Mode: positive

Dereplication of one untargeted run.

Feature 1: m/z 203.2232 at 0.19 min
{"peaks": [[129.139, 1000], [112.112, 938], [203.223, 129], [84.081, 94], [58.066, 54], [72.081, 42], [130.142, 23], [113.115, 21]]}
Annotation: [M+H]+ of Spermine (C10H26N4); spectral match. NCCCNCCCCNCCCN. Compound class: Organic nitrogen compounds > Organonitrogen compounds.
Fragment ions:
203.223 C10H27N4+ precursor
129.139 C7H17N2+ (C3H10N2 lost)
84.081 C5H10N+
72.081 C4H10N+
58.066 C3H8N+

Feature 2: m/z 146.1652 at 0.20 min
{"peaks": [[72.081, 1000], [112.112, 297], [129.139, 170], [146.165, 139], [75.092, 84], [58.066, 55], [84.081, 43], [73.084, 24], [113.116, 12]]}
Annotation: Neutral formula C7H19N3 ([M+H]+); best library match spermidine, SMILES N(CCCN)CCCCN. Class: Organic nitrogen compounds / Organonitrogen compounds.
Fragment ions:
146.165 C7H20N3+ precursor
129.139 C7H17N2+ (NH3 lost)
75.092 C3H11N2+ (C4H9N lost)
72.081 C4H10N+ (C3H10N2 lost)
58.066 C3H8N+ (C4H12N2 lost)

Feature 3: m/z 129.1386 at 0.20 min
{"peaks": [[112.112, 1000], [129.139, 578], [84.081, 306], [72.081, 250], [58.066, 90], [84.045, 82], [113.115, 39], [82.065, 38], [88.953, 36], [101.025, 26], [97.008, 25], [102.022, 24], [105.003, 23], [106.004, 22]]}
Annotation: The ion is C7H17N2+. May be an in-source fragment.
Fragment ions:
129.139 C7H17N2+ precursor
112.112 C7H14N+ (NH3 lost)
84.081 C5H10N+ (C2H7N lost)
72.081 C4H10N+ (C3H7N lost)
58.066 C3H8N+ (C4H9N lost)

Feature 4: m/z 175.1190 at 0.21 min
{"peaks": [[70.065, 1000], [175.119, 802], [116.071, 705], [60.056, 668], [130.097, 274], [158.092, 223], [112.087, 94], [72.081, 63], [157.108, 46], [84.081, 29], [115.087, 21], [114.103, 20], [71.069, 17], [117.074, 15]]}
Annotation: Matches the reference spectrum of Arginine. Formula C6H14N4O2, ion [M+H]+, structure N=C(N)NCCCC(N)C(=O)O. (Carboxylic acids and derivatives).
Fragment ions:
175.119 C6H15N4O2+ precursor
158.092 C6H12N3O2+ (NH3 lost)
157.108 C6H13N4O+ (H2O lost)
130.097 C5H12N3O+ (CH3NO lost)
116.071 C5H10NO2+ (CH5N3 lost)
115.087 C5H11N2O+ (CH4N2O lost)
114.103 C5H12N3+ (CH3NO2 lost)
112.087 C5H10N3+ (CH5NO2 lost)
72.081 C4H10N+
70.065 C4H8N+

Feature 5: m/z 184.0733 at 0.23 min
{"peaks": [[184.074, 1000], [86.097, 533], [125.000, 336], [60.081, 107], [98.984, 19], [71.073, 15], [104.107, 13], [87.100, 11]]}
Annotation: Level 2: Phosphocholine | C5H15NO4P | [M]+ | C[N+](C)(C)CCOP(=O)(O)O. (Organic nitrogen compounds / Organonitrogen compounds).
Fragment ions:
184.074 C5H15NO4P+ precursor
125.000 C2H6O4P+ (C3H9N lost)
104.107 C5H14NO+ choline
98.984 H4O4P+ (C5H11N lost)
86.097 C5H12N+ (H3PO4 lost)
60.081 C3H10N+ protonated trimethylamine

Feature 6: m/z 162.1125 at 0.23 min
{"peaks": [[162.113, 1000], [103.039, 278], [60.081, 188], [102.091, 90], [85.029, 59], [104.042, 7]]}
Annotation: The ion is C7H16NO3+.
Fragment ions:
162.113 C7H16NO3+ precursor
103.039 C4H7O3+ (C3H9N lost)
102.091 C5H12NO+ (C2H4O2 lost)
85.029 C4H5O2+ (C3H11NO lost)
60.081 C3H10N+

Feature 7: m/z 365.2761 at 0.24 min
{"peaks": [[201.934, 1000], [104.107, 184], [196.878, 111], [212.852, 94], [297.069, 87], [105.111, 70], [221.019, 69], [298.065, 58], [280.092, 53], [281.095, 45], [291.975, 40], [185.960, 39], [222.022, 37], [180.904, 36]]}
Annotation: Not annotated.

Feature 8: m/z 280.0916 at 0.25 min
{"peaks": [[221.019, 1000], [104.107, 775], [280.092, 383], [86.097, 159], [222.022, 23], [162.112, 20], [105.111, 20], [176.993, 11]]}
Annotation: Best structure, with high confidence: Glycero-3-phosphocholine, C[N+](C)(C)CCOP(=O)([O-])OCC(O)CO (C8H20NO6P, [M+Na]+). Likely class: Glycerophospholipids.
Fragment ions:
280.092 C8H20NNaO6P+ precursor
221.019 C5H11NaO6P+ (C3H9N lost)
104.107 C5H14NO+ choline
86.097 C5H12N+
Ranked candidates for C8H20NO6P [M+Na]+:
Glycero-3-phosphocholine, C[N+](C)(C)CCOP(=O)([O-])OCC(O)CO (0.98)
none of these (0.02)

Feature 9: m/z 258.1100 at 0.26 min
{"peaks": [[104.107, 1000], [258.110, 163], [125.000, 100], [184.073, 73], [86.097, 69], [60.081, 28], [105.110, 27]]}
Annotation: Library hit: Glycero-3-phosphocholine; C8H21NO6P; [M]+; C[N+](C)(C)CCOP(=O)(O)OCC(O)CO. Compound class: Lipids and lipid-like molecules > Glycerophospholipids.
Fragment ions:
258.110 C8H21NO6P+ precursor
184.073 C5H15NO4P+ (C3H6O2 lost)
125.000 C2H6O4P+
104.107 C5H14NO+
86.097 C5H12N+
60.081 C3H10N+

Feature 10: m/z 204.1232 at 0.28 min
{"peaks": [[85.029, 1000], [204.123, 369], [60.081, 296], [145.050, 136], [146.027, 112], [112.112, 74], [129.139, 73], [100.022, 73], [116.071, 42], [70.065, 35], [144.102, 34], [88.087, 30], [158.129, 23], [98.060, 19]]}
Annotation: The ion is C9H18NO4+. Likely class: Carboxylic acids and derivatives.
Fragment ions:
204.123 C9H18NO4+ precursor
145.050 C6H9O4+ (C3H9N lost)
116.071 C5H10NO2+ (C4H8O2 lost)
112.112 C7H14N+ (C2H4O4 lost)
85.029 C4H5O2+
60.081 C3H10N+

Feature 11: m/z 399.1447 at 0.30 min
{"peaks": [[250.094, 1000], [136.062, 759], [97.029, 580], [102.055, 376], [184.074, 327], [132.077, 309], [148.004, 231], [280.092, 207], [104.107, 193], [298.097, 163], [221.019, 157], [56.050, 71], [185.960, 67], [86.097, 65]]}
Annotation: Tentative: S-adenosyl-L-methionine (C15H22N6O5S, [M+H]+), C[S+](CCC(N)C(=O)[O-])CC1OC(n2cnc3c(N)ncnc32)C(O)C1O, or a close isomer. Belongs to Nucleosides, nucleotides, and analogues / 5-deoxyribonucleosides.
Fragment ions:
298.097 C11H16N5O3S+
250.094 C10H12N5O3+
136.062 C5H6N5+
102.055 C4H8NO2+
97.029 C5H5O2+
56.050 C3H6N+

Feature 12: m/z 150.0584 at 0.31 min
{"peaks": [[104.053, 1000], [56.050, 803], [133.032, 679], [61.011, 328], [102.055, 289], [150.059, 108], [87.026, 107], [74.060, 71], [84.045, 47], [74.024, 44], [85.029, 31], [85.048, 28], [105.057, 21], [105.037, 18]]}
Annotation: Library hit: Methionine; C5H11NO2S; [M+H]+; CSCCC(N)C(=O)O. Class: Organic acids and derivatives / Carboxylic acids and derivatives.
Fragment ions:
150.059 C5H12NO2S+ precursor
133.032 C5H9O2S+ (NH3 lost)
105.037 C4H9OS+ (CH3NO lost)
104.053 C4H10NS+ (CH2O2 lost)
102.055 C4H8NO2+ (CH4S lost)
87.026 C4H7S+ (CH5NO2 lost)
85.029 C4H5O2+ (CH7NS lost)
84.045 C4H6NO+ (CH6OS lost)
74.060 C3H8NO+ (C2H4OS lost)
74.024 C2H4NO2+ (C3H8S lost)
61.011 C2H5S+ (C3H7NO2 lost)
56.050 C3H6N+ (C2H6O2S lost)

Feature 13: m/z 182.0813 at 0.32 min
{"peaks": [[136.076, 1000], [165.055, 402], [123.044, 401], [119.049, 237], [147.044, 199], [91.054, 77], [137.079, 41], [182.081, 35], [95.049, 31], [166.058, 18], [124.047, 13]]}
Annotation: Tyrosine, C9H11NO3, [M+H]+, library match (level 2). SMILES c1cc(O)ccc1CC(N)C(=O)O. Compound class: Organic acids and derivatives / Carboxylic acids and derivatives.
Fragment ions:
182.081 C9H12NO3+ precursor
165.055 C9H9O3+ (NH3 lost)
147.044 C9H7O2+ (H2O + NH3 lost)
136.076 C8H10NO+ (CH2O2 lost)
123.044 C7H7O2+ (C2H5NO lost)
119.049 C8H7O+ (CH5NO2 lost)
95.049 C6H7O+ (C3H5NO2 lost)
91.054 C7H7+ (C2H5NO3 lost)

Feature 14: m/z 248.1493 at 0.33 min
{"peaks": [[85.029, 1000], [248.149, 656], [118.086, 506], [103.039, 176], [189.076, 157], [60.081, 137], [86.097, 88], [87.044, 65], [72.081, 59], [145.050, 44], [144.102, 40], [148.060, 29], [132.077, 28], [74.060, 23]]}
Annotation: acylcarnitine; CAR 4:0;O; C11H21NO5; [M+H]+.
Fragment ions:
248.149 C11H22NO5+ precursor
189.076 C8H13O5+ (C3H9N lost)
145.050 C6H9O4+
144.102 C7H14NO2+
118.086 C5H12NO2+
103.039 C4H7O3+
87.044 C4H7O2+
86.097 C5H12N+
85.029 C4H5O2+
72.081 C4H10N+
60.081 C3H10N+

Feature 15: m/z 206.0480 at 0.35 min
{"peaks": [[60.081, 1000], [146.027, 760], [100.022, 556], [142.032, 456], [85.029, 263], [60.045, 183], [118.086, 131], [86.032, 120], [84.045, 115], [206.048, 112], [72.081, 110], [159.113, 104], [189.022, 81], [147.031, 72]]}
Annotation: C7H12NO4S+; most likely C7H11NO4S as [M+H]+. No structure assigned. Likely class: Carboxylic acids and derivatives.
Fragment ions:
206.048 C7H12NO4S+ precursor
189.022 C7H9O4S+ (NH3 lost)
146.027 C5H8NO2S+ (C2H4O2 lost)
142.032 C6H8NOS+ (CH2O2 + H2O lost)
118.086 C5H12NO2+ (C2O2S lost)
100.022 C4H6NS+
85.029 C4H5O2+
84.045 C4H6NO+
72.081 C4H10N+
60.081 C3H10N+
60.045 C2H6NO+
Ranked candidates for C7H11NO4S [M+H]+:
O=C(O)CCC1NC(C(=O)O)CS1 (in silico) (0.08)
O=C(O)CC1CNC(C(=O)O)CS1 (in silico) (0.04)
NC(CSC1COC(=O)C1)C(=O)O (in silico) (0.03)
none of these (0.85)

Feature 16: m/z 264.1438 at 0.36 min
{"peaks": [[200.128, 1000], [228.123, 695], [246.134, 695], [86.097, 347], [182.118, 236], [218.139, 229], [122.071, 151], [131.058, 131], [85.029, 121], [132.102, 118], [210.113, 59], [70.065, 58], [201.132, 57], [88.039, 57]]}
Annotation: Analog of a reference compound (CC(C)CC(NC(C=O)C(O)C(O)C(O)CO)C(=O)O); mass difference -30.0106, -CH2O. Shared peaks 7, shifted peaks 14. Likely C11H21NO6, observed as [M+H]+. Treat the relationship as a lead only.
Fragment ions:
246.134 C11H20NO5+ (H2O lost)
228.123 C11H18NO4+ (2 H2O lost)
218.139 C10H20NO4+ (CH2O2 lost)
210.113 C11H16NO3+ (3 H2O lost)
200.128 C10H18NO3+ (CH2O2 + H2O lost)
182.118 C10H16NO2+ (CH6O4 lost)
132.102 C6H14NO2+
88.039 C3H6NO2+
86.097 C5H12N+
85.029 C4H5O2+

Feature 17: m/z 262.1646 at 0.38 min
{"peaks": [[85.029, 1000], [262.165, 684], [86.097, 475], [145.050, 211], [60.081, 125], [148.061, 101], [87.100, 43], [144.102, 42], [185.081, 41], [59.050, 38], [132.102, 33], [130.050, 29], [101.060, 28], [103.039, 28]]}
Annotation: Fragments are those of a acylcarnitine. Mass fits CAR 5:0;O, C12H23NO5, as [M+H]+.
Fragment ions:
262.165 C12H24NO5+ precursor
185.081 C9H13O4+ (C3H11NO lost)
148.061 C5H10NO4+
145.050 C6H9O4+
144.102 C7H14NO2+
86.097 C5H12N+
85.029 C4H5O2+
60.081 C3H10N+

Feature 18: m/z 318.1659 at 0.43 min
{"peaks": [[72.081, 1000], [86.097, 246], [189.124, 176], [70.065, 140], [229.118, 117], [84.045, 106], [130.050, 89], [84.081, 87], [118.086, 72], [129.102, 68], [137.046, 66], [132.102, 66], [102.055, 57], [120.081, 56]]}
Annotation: C13H24N3O6+; most likely C13H23N3O6 as [M+H]+. No structure assigned.
Fragment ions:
229.118 C10H17N2O4+ (C3H7NO2 lost)
189.124 C8H17N2O3+
132.102 C6H14NO2+
130.050 C5H8NO3+
129.102 C6H13N2O+
120.081 C8H10N+
118.086 C5H12NO2+
102.055 C4H8NO2+
86.097 C5H12N+
84.081 C5H10N+
84.045 C4H6NO+
72.081 C4H10N+
70.065 C4H8N+
Ranked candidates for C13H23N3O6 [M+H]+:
Glu-Ala-Val, CC(NC(=O)C(N)CCC(=O)O)C(=O)NC(C(=O)O)C(C)C (0.08)
Val-Ala-Glu, CC(NC(=O)C(N)C(C)C)C(=O)NC(CCC(=O)O)C(=O)O (0.05)
none of these (0.87)

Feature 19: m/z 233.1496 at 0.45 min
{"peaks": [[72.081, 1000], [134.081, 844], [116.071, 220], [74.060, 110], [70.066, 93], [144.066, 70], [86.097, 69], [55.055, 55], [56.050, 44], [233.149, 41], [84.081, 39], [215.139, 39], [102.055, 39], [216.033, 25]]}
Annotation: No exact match. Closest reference: Val-Glu, CC(C)C(N)C(=O)NC(CCC(=O)O)C(=O)O ([M+H]+ 247.1288), shifted by -13.9793 (+H2 -O). 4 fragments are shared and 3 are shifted. That gives C10H20N2O4 ([M+H]+). Probably a carbonyl reduced to CH2; the site is not known. The scaffold is a hypothesis.
Fragment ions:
233.149 C10H21N2O4+ precursor
134.081 C5H12NO3+ (C5H9NO lost)
116.071 C5H10NO2+
102.055 C4H8NO2+
72.081 C4H10N+
70.066 C4H8N+
55.055 C4H7+

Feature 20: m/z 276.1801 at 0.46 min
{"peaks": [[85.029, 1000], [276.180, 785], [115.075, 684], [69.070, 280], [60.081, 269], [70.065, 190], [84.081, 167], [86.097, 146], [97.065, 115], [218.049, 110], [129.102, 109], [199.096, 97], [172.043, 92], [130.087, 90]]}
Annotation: acylcarnitine; CAR 6:0;O; C13H25NO5; [M+H]+.
Fragment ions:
276.180 C13H26NO5+ precursor
199.096 C10H15O4+ (C3H11NO lost)
130.087 C6H12NO2+
115.075 C6H11O2+
97.065 C6H9O+
86.097 C5H12N+
85.029 C4H5O2+
84.081 C5H10N+
70.065 C4H8N+
69.070 C5H9+
60.081 C3H10N+

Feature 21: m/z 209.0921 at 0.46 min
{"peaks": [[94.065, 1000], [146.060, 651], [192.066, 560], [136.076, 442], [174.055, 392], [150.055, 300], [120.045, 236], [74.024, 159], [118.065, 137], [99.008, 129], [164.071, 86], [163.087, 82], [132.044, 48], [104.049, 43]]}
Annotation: Neutral formula C10H12N2O3 ([M+H]+); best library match Kynurenine, SMILES Nc1ccccc1C(=O)CC(N)C(=O)O. Compound class: Organic oxygen compounds / Organooxygen compounds.
Fragment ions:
192.066 C10H10NO3+ (NH3 lost)
174.055 C10H8NO2+ (H2O + NH3 lost)
164.071 C9H10NO2+ (CH3NO lost)
163.087 C9H11N2O+ (CH2O2 lost)
150.055 C8H8NO2+ (C2H5NO lost)
146.060 C9H8NO+ (CH5NO2 lost)
136.076 C8H10NO+ (C2H3NO2 lost)
132.044 C8H6NO+ (C2H7NO2 lost)
120.045 C7H6NO+ (C3H7NO2 lost)
118.065 C8H8N+ (C2H5NO3 lost)
104.049 C7H6N+
99.008 C4H3O3+
94.065 C6H8N+
74.024 C2H4NO2+

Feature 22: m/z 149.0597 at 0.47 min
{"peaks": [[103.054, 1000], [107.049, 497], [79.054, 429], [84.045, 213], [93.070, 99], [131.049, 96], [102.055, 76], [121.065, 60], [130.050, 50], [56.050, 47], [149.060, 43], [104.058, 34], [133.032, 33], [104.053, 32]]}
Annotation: C9H9O2+; most likely C9H8O2 as [M+H]+. No structure assigned.
Fragment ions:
149.060 C9H9O2+ precursor
131.049 C9H7O+ (H2O lost)
121.065 C8H9O+ (CO lost)
107.049 C7H7O+ (C2H2O lost)
103.054 C8H7+ (CH2O2 lost)
93.070 C7H9+ (C2O2 lost)
79.054 C6H7+ (C3H2O2 lost)

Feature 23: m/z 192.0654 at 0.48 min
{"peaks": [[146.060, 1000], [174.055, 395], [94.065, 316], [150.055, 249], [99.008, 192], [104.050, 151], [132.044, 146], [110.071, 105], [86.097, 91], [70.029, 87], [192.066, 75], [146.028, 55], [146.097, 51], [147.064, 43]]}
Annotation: The ion is C10H10NO3+. May be an in-source fragment.
Fragment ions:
192.066 C10H10NO3+ precursor
174.055 C10H8NO2+ (H2O lost)
150.055 C8H8NO2+ (C2H2O lost)
146.060 C9H8NO+ (CH2O2 lost)
132.044 C8H6NO+ (C2H4O2 lost)
104.050 C7H6N+ (C3H4O3 lost)
99.008 C4H3O3+ (C6H7N lost)
94.065 C6H8N+ (C4H2O3 lost)
70.029 C3H4NO+

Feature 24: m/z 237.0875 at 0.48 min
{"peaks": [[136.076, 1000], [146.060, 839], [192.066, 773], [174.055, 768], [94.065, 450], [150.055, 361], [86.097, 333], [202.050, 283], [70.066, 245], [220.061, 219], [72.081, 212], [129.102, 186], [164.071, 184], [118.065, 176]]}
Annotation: Putatively Formylkynurenine (C11H12N2O4, [M+H]+): NC(CC(=O)c1ccccc1NC=O)C(=O)O. (Organooxygen compounds).
Fragment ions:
220.061 C11H10NO4+ (NH3 lost)
202.050 C11H8NO3+ (H2O + NH3 lost)
192.066 C10H10NO3+ (CH3NO lost)
174.055 C10H8NO2+ (CH5NO2 lost)
164.071 C9H10NO2+ (C2H3NO2 lost)
150.055 C8H8NO2+ (C3H5NO2 lost)
146.060 C9H8NO+ (C2H5NO3 lost)
136.076 C8H10NO+
118.065 C8H8N+
94.065 C6H8N+
70.066 C4H8N+

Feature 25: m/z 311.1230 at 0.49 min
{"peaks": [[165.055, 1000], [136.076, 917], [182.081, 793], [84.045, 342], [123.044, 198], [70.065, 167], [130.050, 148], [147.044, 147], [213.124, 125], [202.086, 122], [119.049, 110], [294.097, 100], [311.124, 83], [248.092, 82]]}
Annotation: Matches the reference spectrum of Glutamyltyrosine. Formula C14H18N2O6, ion [M+H]+, structure NC(CCC(O)=NC(Cc1ccc(O)cc1)C(=O)O)C(=O)O. (Carboxylic acids and derivatives).
Fragment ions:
311.124 C14H19N2O6+ precursor
294.097 C14H16NO6+ (NH3 lost)
248.092 C13H14NO4+ (CH5NO2 lost)
202.086 C12H12NO2+
182.081 C9H12NO3+
165.055 C9H9O3+
147.044 C9H7O2+
136.076 C8H10NO+ tyrosine immonium
130.050 C5H8NO3+
123.044 C7H7O2+
119.049 C8H7O+
84.045 C4H6NO+

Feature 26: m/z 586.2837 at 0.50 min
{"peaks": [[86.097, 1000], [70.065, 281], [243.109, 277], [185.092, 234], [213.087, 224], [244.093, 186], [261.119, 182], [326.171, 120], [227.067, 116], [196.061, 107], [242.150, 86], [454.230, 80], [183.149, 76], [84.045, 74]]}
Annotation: C24H40N7O10+; most likely C24H39N7O10 as [M+H]+. No structure assigned. Likely class: Polypeptides.
Fragment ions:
454.230 C20H32N5O7+
326.171 C15H24N3O5+
261.119 C9H17N4O5+
244.093 C9H14N3O5+
242.150 C11H20N3O3+
227.067 C9H11N2O5+
213.087 C9H13N2O4+
196.061 C9H10NO4+
185.092 C8H13N2O3+
183.149 C10H19N2O+
86.097 C5H12N+
84.045 C4H6NO+
70.065 C4H8N+
Ranked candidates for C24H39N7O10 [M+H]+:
CCC(C)C(NC(=O)C1CCCN1C(=O)C(N)CC(=O)O)C(=O)NC(CCC(N)=O)C(=O)NC(CC(N)=O)C(=O)O (in silico) (0.17)
none of these (0.83)

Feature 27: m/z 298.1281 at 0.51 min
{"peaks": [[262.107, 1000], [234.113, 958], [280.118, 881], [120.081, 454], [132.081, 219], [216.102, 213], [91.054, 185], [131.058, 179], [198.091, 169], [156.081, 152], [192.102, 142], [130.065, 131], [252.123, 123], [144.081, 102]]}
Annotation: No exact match. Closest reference: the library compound, O=CC(NC(Cc1ccccc1)C(=O)O)C(O)C(O)C(O)CO ([M+H]+ 328.1391), shifted by -30.0106 (-CH2O). 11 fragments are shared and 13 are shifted. Ion C14H20NO6+, neutral C14H19NO6. Treat the relationship as a lead only.
Fragment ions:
280.118 C14H18NO5+ (H2O lost)
262.107 C14H16NO4+ (2 H2O lost)
252.123 C13H18NO4+ (CH2O2 lost)
234.113 C13H16NO3+ (CH2O2 + H2O lost)
216.102 C13H14NO2+ (CH6O4 lost)
198.091 C13H12NO+
192.102 C11H14NO2+
156.081 C11H10N+
144.081 C10H10N+
132.081 C9H10N+
130.065 C9H8N+
120.081 C8H10N+
91.054 C7H7+

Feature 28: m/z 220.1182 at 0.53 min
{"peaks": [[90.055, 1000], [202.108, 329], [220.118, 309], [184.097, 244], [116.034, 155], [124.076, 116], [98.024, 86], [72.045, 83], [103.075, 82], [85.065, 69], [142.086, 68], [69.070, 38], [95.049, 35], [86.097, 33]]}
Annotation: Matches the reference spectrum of pantothenic acid. Formula C9H17NO5, ion [M+H]+, structure CC(C)(CO)C(O)C(=O)NCCC(=O)O. (Organooxygen compounds).
Fragment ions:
220.118 C9H18NO5+ precursor
202.108 C9H16NO4+ (H2O lost)
184.097 C9H14NO3+ (2 H2O lost)
142.086 C7H12NO2+ (C2H6O3 lost)
124.076 C7H10NO+ (C2H8O4 lost)
116.034 C4H6NO3+
103.075 C5H11O2+
98.024 C4H4NO2+
95.049 C6H7O+
90.055 C3H8NO2+
86.097 C5H12N+
85.065 C5H9O+
72.045 C3H6NO+
69.070 C5H9+

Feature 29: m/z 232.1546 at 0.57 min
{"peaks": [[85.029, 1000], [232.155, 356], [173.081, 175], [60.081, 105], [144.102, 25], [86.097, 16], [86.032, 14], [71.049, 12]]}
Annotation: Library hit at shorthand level: CAR 4:0 | C11H22NO4 | [M]+. Belongs to acylcarnitine.
Fragment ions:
232.155 C11H22NO4+ precursor
173.081 C8H13O4+ (C3H9N lost)
144.102 C7H14NO2+ (C4H8O2 lost)
85.029 C4H5O2+
71.049 C4H7O+
60.081 C3H10N+

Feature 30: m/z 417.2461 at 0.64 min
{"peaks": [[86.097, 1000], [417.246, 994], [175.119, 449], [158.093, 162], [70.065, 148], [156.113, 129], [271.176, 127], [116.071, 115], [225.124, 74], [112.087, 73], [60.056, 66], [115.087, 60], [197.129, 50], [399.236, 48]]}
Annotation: C17H33N6O6+; most likely C17H32N6O6 as [M+H]+. No structure assigned. Likely class: Polypeptides.
Fragment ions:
417.246 C17H33N6O6+ precursor
399.236 C17H31N6O5+ (H2O lost)
271.176 C12H23N4O3+
225.124 C11H17N2O3+
197.129 C10H17N2O2+
175.119 C6H15N4O2+
158.093 C6H12N3O2+
156.113 C7H14N3O+
116.071 C5H10NO2+
115.087 C5H11N2O+
112.087 C5H10N3+
86.097 C5H12N+
70.065 C4H8N+

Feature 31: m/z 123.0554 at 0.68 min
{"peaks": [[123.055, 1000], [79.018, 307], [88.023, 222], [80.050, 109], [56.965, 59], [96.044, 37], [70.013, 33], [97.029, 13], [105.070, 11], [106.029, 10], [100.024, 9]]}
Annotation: C6H7N2O+; most likely C6H6N2O as [M+H]+. No structure assigned. Likely class: Pyridines and derivatives.
Fragment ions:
123.055 C6H7N2O+ precursor
96.044 C5H6NO+ (HCN lost)
80.050 C5H6N+ (HNCO lost)
79.018 C5H3O+ (CH4N2 lost)
Ranked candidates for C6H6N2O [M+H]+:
Nicotinamide, NC(=O)c1cccnc1 (0.42)
none of these (0.58)

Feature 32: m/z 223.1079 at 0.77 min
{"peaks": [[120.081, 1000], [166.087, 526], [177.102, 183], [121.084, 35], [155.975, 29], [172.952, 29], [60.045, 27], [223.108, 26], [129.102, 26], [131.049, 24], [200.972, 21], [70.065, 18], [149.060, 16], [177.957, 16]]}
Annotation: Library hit: Glycyl-L-phenylalanine; C11H14N2O3; [M+H]+; NCC(=O)NC(Cc1ccccc1)C(=O)O. Class: Carboxylic acids and derivatives.
Fragment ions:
223.108 C11H15N2O3+ precursor
177.102 C10H13N2O+ (CH2O2 lost)
166.087 C9H12NO2+ (C2H3NO lost)
149.060 C9H9O2+ (C2H6N2O lost)
131.049 C9H7O+ (C2H8N2O2 lost)
120.081 C8H10N+ phenylalanine immonium

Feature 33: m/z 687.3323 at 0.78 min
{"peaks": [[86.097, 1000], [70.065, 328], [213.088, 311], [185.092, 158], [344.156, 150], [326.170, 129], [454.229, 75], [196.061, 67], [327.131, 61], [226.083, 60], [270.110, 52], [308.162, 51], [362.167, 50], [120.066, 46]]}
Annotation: C28H47N8O12+; most likely C28H46N8O12 as [M+H]+. No structure assigned. Likely class: Polypeptides.
Fragment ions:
326.170 C15H24N3O5+
270.110 C12H12N7O+
185.092 C8H13N2O3+
120.066 C4H10NO3+
86.097 C5H12N+
70.065 C4H8N+
Ranked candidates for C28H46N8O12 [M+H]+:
CCC(C)C(NC(=O)C1CCCN1C(=O)C(N)CC(=O)O)C(=O)NC(CCC(N)=O)C(=O)NC(CC(N)=O)C(=O)NC(C(=O)O)C(C)O (in silico) (0.16)
none of these (0.84)
